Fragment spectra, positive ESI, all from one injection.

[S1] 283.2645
247.2437 100 C18H31+ (2 H2O lost)
83.0854 81 C6H11+
135.1180 74 C10H15+
149.1340 70
97.1015 64 C7H13+
153.1286 60 C10H17O+
121.1011 53 C9H13+
265.2536 53 C18H33O+ (H2O lost)
111.0818 52
85.1010 50 C6H13+
139.1123 50 C9H15O+
81.0700 47 C6H9+
163.1483 44
109.1012 42 C8H13+
95.0862 41 C7H11+
125.0969 39 C8H13O+
177.1662 36
181.1605 35
111.1172 33 C8H15+
97.0653 33 C6H9O+
107.0854 32 C8H11+
125.1332 22 C9H17+
Result: The ion is C18H35O2+. Possibly formed in the source. RT 7.3 min.

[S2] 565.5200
265.2544 100 C18H33O+
247.2448 28
83.0848 27 C6H11+
135.1176 27 C10H15+
97.1017 26 C7H13+
81.0704 21 C6H9+
109.1016 19 C8H13+
149.1339 18
121.1010 17 C9H13+
95.0845 16
266.2586 14
111.0800 14 C7H11O+
529.5003 14 C36H65O2+ (2 H2O lost)
163.1496 13
93.0696 13 C7H9+
283.2655 12 C18H35O2+
85.1009 12 C6H13+
123.1178 11 C9H15+
153.1277 11 C10H17O+
547.5115 10 C36H67O3+ (H2O lost)
111.1180 9 C8H15+
107.0850 8 C8H11+
Result: The ion is C36H69O4+. Class: Fatty Acyls. RT 7.3 min.

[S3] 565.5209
265.2545 100 C18H33O+
247.2437 29 C18H31+
266.2578 15
283.2670 14
529.4988 14 C36H65O2+ (2 H2O lost)
97.1010 11 C7H13+
121.1011 11 C9H13+
83.0852 10 C6H11+
135.1177 10 C10H15+
85.1010 9 C6H13+
95.0857 9 C7H11+
81.0701 8 C6H9+
139.1123 7 C9H15O+
153.1291 7
163.1490 7 C12H19+
199.1714 6
125.0977 6
547.5129 6 C36H67O3+ (H2O lost)
107.0846 6
109.1006 6 C8H13+
157.1237 6
123.1187 6
Result: The ion is C36H69O4+. Class: Fatty Acyls. RT 7.3 min.

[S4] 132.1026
86.0968 100 C5H12N+ (CH2O2 lost)
89.0010 25
114.0921 11 C6H12NO+ (H2O lost)
98.0061 10
116.9700 9
98.9606 8
115.9617 7
132.0995 7
128.9656 6
Result: Ion C6H14NO2+, likely [M+H]+ of C6H13NO2; structure open. RT 7.5 min.
Possible structures for C6H13NO2 [M+H]+ (probability): Isoleucine, CCC(C)C(N)C(=O)O 18% | Leucine, CC(C)CC(N)C(=O)O 4% | other 78%

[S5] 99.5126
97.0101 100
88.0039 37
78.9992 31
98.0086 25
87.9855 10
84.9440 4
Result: No confident match or formula. RT 7.5 min.

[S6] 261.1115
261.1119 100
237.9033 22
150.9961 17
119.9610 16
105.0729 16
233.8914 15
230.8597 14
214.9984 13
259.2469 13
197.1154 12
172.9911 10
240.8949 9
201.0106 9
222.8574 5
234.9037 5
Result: Not annotated. RT 7.6 min.

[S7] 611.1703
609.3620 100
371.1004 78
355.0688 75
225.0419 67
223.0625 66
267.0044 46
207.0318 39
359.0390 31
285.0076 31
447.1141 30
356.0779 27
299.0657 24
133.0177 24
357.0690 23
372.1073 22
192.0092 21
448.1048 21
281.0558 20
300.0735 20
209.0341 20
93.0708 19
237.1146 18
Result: No annotation. RT 7.9 min.

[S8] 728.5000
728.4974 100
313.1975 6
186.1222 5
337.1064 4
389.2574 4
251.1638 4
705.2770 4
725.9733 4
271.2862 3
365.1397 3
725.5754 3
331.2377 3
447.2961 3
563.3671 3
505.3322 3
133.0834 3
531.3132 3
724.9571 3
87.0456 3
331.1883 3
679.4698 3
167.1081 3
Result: Not annotated. RT 8.0 min.

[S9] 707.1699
707.1695 100 precursor
365.1395 20
184.0733 18 C5H15NO4P+
431.0925 9
268.9936 9
372.1058 8
225.0682 7 C11H14O3P+
355.0683 7
371.1086 6
374.1013 6
285.0222 6
373.0918 6
446.1306 6
225.0316 6
357.0672 5
343.0159 4
319.2469 4
283.0389 4
223.0742 4
300.0702 4
302.0771 4
448.1187 4
Result: Ion C22H36N4O20P+; neutral C22H35N4O20P, RDBE 8; structure open. RT 8.5 min.

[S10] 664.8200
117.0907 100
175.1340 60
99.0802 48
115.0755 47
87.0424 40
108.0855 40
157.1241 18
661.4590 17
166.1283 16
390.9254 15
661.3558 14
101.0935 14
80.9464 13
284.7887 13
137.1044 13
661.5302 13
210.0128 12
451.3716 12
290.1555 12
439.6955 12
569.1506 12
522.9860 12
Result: No annotation. RT 8.7 min.

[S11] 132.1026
86.0972 100 C5H12N+ (CH2O2 lost)
132.1033 29 precursor
107.0138 13
121.9656 9
118.9681 8
97.0069 8
78.9981 7
75.9997 7
105.0682 6
115.9604 6
87.0904 6
104.1063 6 C5H14NO+ (CO lost)
119.0233 6
109.0182 5
111.0259 5
98.0085 4
Result: Ion C6H14NO2+, likely [M+H]+ of C6H13NO2; structure open. Class: Carboxylic acids and derivatives. RT 8.7 min.
Possible structures for C6H13NO2 [M+H]+ (probability): Leucine, CC(C)CC(N)C(=O)O 50% | Isoleucine, CCC(C)C(N)C(=O)O 7% | other 43%

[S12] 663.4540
607.3946 100 C38H56O4P+ (C4H8 lost)
495.2665 64 C30H40O4P+
327.0800 58
663.4567 53 precursor
439.2067 46 C26H32O4P+
608.3998 39
383.1429 35 C22H24O4P+
551.3276 29 C34H48O4P+
661.5412 26
251.0453 20
328.0838 18
496.2729 15 C30H41O4P+•
609.4023 12
552.3410 12
108.0872 11
117.0920 10
99.0828 8
440.2068 7
87.0432 6
101.0963 6
551.2842 6
325.2052 6
Result: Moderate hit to Tris(2,4-di-tert-butylphenyl)phosphate, C(C)(C)(C)c1cc(C(C)(C)C)ccc1OP(=O)(Oc1ccc(C(C)(C)C)cc1C(C)(C)C)Oc1ccc(C(C)(C)C)cc1C(C)(C)C; C42H63O4P as [M+H]+. The formula is firmer than the structure. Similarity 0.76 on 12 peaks. RT 9.0 min.

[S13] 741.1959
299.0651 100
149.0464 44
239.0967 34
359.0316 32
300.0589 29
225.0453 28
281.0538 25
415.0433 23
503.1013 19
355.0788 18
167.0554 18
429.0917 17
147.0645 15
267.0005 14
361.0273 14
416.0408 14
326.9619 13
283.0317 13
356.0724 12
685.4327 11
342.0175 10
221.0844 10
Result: Unassigned. RT 9.0 min.

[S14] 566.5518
264.2704 100 C18H34N+
548.5356 24
282.2798 20 C18H36NO+
265.2715 18
310.3109 12 C20H40NO+
111.1181 8 C8H15+
327.3359 8
82.0653 7 C5H8N+
236.2358 7
263.2381 7 C18H31O+
252.2741 6
95.0866 6 C7H11+
97.0668 5
309.3213 5
549.5485 5
519.3391 4
117.0935 4
311.3087 4
214.0837 4
350.2076 4
531.5247 4
444.4101 4
Result: Fragments are those of a ceramide. Mass fits Cer 18:1;O2/18:0, C36H71NO3, as [M+H]+. RT 9.0 min.

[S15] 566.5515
264.2701 100 C18H34N+
282.2821 26
265.2706 21
108.0872 19
117.0920 19 C6H13O2+
236.2419 18
548.5312 17
310.3106 16 C20H40NO+
87.0448 14 C4H7O2+
137.1078 12
252.2684 10 C17H34N+
83.0840 8
81.0701 8 C6H9+
97.1012 7 C7H13+
312.3170 7
82.0627 6
101.0577 6
175.1379 6
283.2743 6
101.0971 6 C6H13O+
125.1324 6 C9H17+
133.1026 6
Result: Cer 18:1;O2/18:0, C36H71NO3, [M+H]+; ceramide by its class-specific fragments. RT 9.1 min.

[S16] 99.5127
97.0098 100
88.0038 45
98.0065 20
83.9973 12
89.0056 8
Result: Unassigned. RT 9.2 min.

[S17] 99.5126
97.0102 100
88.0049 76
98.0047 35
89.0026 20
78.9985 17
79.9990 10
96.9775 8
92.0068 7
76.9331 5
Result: Unknown. RT 9.2 min.

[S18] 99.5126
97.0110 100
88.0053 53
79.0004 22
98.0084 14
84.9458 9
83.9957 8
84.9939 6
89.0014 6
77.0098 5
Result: No annotation. RT 9.2 min.

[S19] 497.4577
265.2533 100 C18H33O+
247.2459 76
135.1173 62 C10H15+
297.2790 53 C19H37O2+
97.1015 49 C7H13+
248.2479 44
95.0851 35 C7H11+
191.1790 33 C14H23+
83.0853 33 C6H11+
111.1174 29 C8H15+
201.1902 22
149.1331 21 C11H17+
107.0834 20
139.1141 20
97.0653 18 C6H9O+
125.1013 15
81.0685 14
157.1196 14
153.1664 14
237.2223 14 C16H29O+
266.2593 14
153.1297 13
Result: The ion is C31H61O4+. RT 9.2 min.

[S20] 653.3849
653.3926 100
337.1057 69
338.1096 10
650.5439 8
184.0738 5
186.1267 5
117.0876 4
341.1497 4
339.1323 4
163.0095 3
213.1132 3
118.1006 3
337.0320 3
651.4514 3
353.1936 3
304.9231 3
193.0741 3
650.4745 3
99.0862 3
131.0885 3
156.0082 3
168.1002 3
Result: No annotation. RT 9.5 min.

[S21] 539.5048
265.2534 100 C18H33O+
257.2477 41 C16H33O2+
239.2394 30
97.1023 24 C7H13+
282.2896 24
83.0854 23 C6H11+
503.4842 21 C34H63O2+ (2 H2O lost)
247.2470 18
109.0989 17
177.1671 16
283.2838 15
299.3094 14
85.1001 14
195.1725 14
537.5392 13
167.1471 13
266.2697 12
81.0700 12 C6H9+
125.1282 11
149.1339 11
163.1492 11 C12H19+
95.0865 11 C7H11+
Result: The ion is C34H67O4+. RT 9.6 min.

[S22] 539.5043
265.2541 100 C18H33O+
257.2491 44 C16H33O2+
247.2438 26 C18H31+
95.0849 24 C7H11+
239.2396 22
85.1005 21 C6H13+
266.2600 20
135.1165 19 C10H15+
503.4843 19 C34H63O2+ (2 H2O lost)
283.2646 18 C18H35O2+
275.2594 16 C16H35O3+
282.2803 16
121.1013 15 C9H13+
83.0848 13 C6H11+
125.0972 11 C8H13O+
139.1140 10
109.0992 10
153.1295 10
299.3064 10
537.3428 9
199.1699 9 C12H23O2+
123.1179 9 C9H15+
Result: The ion is C34H67O4+. Class: Fatty Acyls. RT 9.7 min.

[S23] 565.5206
265.2544 100 C18H33O+
247.2434 60 C18H31+
135.1160 28
121.1019 25 C9H13+
95.0848 24 C7H11+
529.5023 21 C36H65O2+ (2 H2O lost)
266.2598 20
83.0861 19 C6H11+
97.1011 18 C7H13+
283.2667 17
81.0699 17 C6H9+
93.0711 16
562.4907 14
171.1381 13 C10H19O2+
153.1301 11
167.1459 10
109.1019 9 C8H13+
111.0796 9
563.5027 9
165.1635 9 C12H21+
111.1187 9
151.1514 9
Result: The ion is C36H69O4+. Class: Fatty Acyls. RT 9.7 min.

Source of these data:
Source: Homo sapiens
Acquired on: maXis
Cesarean delivery: No
Material: stool
Treatment: antibiotic use: <1 month
Clinical group: rotavirus vaccine non-responder
Extract: 90% ethanol
Project: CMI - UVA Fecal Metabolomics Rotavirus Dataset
Tags: CMI, GNPS, Fecal, Metabolomics
MassIVE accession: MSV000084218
